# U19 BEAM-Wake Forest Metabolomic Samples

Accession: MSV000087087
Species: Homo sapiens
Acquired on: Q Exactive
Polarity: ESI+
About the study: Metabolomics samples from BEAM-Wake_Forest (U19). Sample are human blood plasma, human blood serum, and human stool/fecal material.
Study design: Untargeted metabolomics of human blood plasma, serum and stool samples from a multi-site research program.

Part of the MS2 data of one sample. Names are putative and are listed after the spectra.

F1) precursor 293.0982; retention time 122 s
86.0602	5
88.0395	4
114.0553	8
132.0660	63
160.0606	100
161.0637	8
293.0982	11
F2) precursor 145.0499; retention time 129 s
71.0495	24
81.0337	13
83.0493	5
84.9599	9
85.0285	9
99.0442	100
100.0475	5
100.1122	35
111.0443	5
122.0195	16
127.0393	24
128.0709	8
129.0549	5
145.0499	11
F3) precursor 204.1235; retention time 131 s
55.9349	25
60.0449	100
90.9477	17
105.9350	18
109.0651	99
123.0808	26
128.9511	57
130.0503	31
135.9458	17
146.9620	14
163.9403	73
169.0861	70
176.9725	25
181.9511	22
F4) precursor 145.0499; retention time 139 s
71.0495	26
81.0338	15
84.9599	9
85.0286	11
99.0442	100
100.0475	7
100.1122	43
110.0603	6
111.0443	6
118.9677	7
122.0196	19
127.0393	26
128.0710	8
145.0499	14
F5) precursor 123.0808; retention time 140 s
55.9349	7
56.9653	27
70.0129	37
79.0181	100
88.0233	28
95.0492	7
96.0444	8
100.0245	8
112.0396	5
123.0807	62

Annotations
F1 (293.0982): EDTA, C10H16N2O8, [M+H]+, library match (level 2). SMILES O=C(O)CN(CCN(CC(=O)O)CC(=O)O)CC(=O)O.
Fragment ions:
  86.0602: C4H8NO+
  88.0395: C3H6NO2+
  114.0553: C5H8NO2+ (C5H9NO6 lost)
  132.0660: C5H10NO3+ (C5H7NO5 lost)
  160.0606: C6H10NO4+ (C4H7NO4 lost)
  293.0982: precursor
F2 (145.0499): Composition C6H9O4+; not identified further.
Fragment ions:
  71.0495: C4H7O+ (C2H2O3 lost)
  81.0337: C5H5O+ (CH2O2 + H2O lost)
  83.0493: C5H7O+ (CH2O3 lost)
  85.0285: C4H5O2+ (C2H4O2 lost)
  99.0442: C5H7O2+ (CH2O2 lost)
  127.0393: C6H7O3+ (H2O lost)
  145.0499: precursor
F3 (204.1235): Composition C9H18NO4+; not identified further.
Fragment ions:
  109.0651: C7H9O+ (C2H9NO3 lost)
  123.0808: C8H11O+ (CH7NO3 lost)
  169.0861: C9H13O3+ (H2O + NH3 lost)
F4 (145.0499): Composition C6H9O4+; not identified further.
Fragment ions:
  71.0495: C4H7O+ (C2H2O3 lost)
  81.0338: C5H5O+ (CH2O2 + H2O lost)
  85.0286: C4H5O2+ (C2H4O2 lost)
  99.0442: C5H7O2+ (CH2O2 lost)
  127.0393: C6H7O3+ (H2O lost)
  145.0499: precursor
F5 (123.0808): C8H11O+; most likely C8H10O as [M+H]+. No structure assigned.
Fragment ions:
  79.0181: C5H3O+ (C3H8 lost)
  95.0492: C6H7O+ (C2H4 lost)
  123.0807: precursor
